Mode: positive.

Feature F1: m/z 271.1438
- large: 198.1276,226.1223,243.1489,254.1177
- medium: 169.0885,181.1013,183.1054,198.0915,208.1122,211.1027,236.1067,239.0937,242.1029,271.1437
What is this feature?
C16H19N2O2+; most likely C16H18N2O2 as [M+H]+. No structure assigned. RT 59 s.
Peak assignments: 271.1437 C16H19N2O2+ (precursor); 254.1177 C16H16NO2+ loss of NH3; 243.1489 C15H19N2O+ loss of CO; 242.1029 C14H14N2O2+•; 239.0937 C15H13NO2+•; 236.1067 C16H14NO+ loss of H2O + NH3; 226.1223 C15H16NO+ loss of CH3NO; 208.1122 C15H14N+ loss of CH5NO2; 198.1276 C14H16N+ loss of C2H3NO2; 198.0915 C13H12NO+ loss of C3H7NO; 181.1013 C14H13+ loss of C2H6N2O2; 169.0885 C12H11N+•

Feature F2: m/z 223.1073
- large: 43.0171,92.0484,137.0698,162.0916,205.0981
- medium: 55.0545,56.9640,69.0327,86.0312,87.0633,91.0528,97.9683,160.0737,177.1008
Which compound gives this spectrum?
C11H15N2O3+; most likely C11H14N2O3 as [M+H]+. No structure assigned. RT 59 s.
Possible structures for C11H14N2O3 [M+H]+ (probability): 4-(4-carbamoylanilino)butanoic acid, NC(=O)c1ccc(NCCCC(=O)O)cc1 0.05; 4-[(2-hydroxy-2-methylpropanoyl)amino]benzamide, CC(C)(O)C(=O)Nc1ccc(C(N)=O)cc1 0.05; not listed 0.90
Peak assignments: 205.0981 C11H13N2O2+ loss of H2O; 177.1008 C10H13N2O+ loss of CH2O2; 162.0916 C10H12NO+ loss of CH3NO2; 137.0698 C7H9N2O+ loss of C4H6O2; 92.0484 C6H6N+; 91.0528 C7H7+; 69.0327 C4H5O+; 55.0545 C4H7+; 43.0171 C2H3O+

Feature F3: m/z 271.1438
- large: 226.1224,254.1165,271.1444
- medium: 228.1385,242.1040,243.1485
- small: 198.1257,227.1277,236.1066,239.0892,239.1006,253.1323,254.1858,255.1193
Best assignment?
C16H19N2O2+; most likely C16H18N2O2 as [M+H]+. No structure assigned. RT 60 s.
Peak assignments: 271.1444 C16H19N2O2+ (precursor); 254.1165 C16H16NO2+ loss of NH3; 243.1485 C15H19N2O+ loss of CO; 228.1385 C15H18NO+ loss of HNCO; 226.1224 C15H16NO+ loss of CH3NO; 198.1257 C14H16N+ loss of C2H3NO2

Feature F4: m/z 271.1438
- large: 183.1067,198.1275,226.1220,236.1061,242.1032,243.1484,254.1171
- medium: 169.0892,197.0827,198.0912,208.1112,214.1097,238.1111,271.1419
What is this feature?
C16H19N2O2+; most likely C16H18N2O2 as [M+H]+. No structure assigned. RT 60 s.
Peak assignments: 271.1419 C16H19N2O2+ (precursor); 254.1171 C16H16NO2+ loss of NH3; 243.1484 C15H19N2O+ loss of CO; 242.1032 C14H14N2O2+•; 236.1061 C16H14NO+ loss of H2O + NH3; 226.1220 C15H16NO+ loss of CH3NO; 214.1097 C13H14N2O+•; 208.1112 C15H14N+ loss of CH5NO2; 198.1275 C14H16N+ loss of C2H3NO2; 198.0912 C13H12NO+ loss of C3H7NO; 197.0827 C13H11NO+•; 169.0892 C12H11N+•

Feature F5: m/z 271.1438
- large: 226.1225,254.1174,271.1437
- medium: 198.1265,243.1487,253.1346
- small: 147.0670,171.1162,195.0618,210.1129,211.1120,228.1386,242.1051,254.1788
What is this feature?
C16H19N2O2+; most likely C16H18N2O2 as [M+H]+. No structure assigned. RT 62 s.
Peak assignments: 271.1437 C16H19N2O2+ (precursor); 254.1174 C16H16NO2+ loss of NH3; 253.1346 C16H17N2O+ loss of H2O; 243.1487 C15H19N2O+ loss of CO; 228.1386 C15H18NO+ loss of HNCO; 226.1225 C15H16NO+ loss of CH3NO; 198.1265 C14H16N+ loss of C2H3NO2

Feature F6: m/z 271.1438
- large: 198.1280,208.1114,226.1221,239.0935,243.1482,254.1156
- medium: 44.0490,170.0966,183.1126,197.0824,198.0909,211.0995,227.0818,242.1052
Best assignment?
C16H19N2O2+; most likely C16H18N2O2 as [M+H]+. No structure assigned. RT 62 s.
Peak assignments: 254.1156 C16H16NO2+ loss of NH3; 243.1482 C15H19N2O+ loss of CO; 242.1052 C14H14N2O2+•; 239.0935 C15H13NO2+•; 227.0818 C13H11N2O2+ loss of C3H8; 226.1221 C15H16NO+ loss of CH3NO; 211.0995 C14H13NO+•; 208.1114 C15H14N+ loss of CH5NO2; 198.1280 C14H16N+ loss of C2H3NO2; 198.0909 C13H12NO+ loss of C3H7NO; 197.0824 C13H11NO+•; 183.1126 C9H15N2O2+ loss of C7H4; 170.0966 C12H12N+; 44.0490 C2H6N+

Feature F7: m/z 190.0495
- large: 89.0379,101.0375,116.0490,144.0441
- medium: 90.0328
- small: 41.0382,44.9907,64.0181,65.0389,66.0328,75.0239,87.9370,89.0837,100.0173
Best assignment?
Level 2: Kynurenic acid | C10H7NO3 | [M+H]+ | O=C(O)c1cc(=O)c2ccccc2[nH]1. (Quinolines and derivatives). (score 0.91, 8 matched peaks). RT 63 s.
Peak assignments: 144.0441 C9H6NO+ loss of CH2O2; 116.0490 C8H6N+ loss of C2H2O3; 101.0375 C8H5+ loss of C2H3NO3; 90.0328 C6H4N+; 89.0379 C7H5+; 65.0389 C5H5+

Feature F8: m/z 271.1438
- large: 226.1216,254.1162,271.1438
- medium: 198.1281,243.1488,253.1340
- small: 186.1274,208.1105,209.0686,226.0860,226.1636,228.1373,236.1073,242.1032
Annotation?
C16H19N2O2+; most likely C16H18N2O2 as [M+H]+. No structure assigned. RT 64 s.
Peak assignments: 271.1438 C16H19N2O2+ (precursor); 254.1162 C16H16NO2+ loss of NH3; 253.1340 C16H17N2O+ loss of H2O; 243.1488 C15H19N2O+ loss of CO; 236.1073 C16H14NO+ loss of H2O + NH3; 228.1373 C15H18NO+ loss of HNCO; 226.1216 C15H16NO+ loss of CH3NO; 198.1281 C14H16N+ loss of C2H3NO2

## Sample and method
Source: Thapsia garganica
Preparation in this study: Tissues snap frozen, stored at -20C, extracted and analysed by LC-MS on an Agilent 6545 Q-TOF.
Dataset: Thapsia Chemical Defense
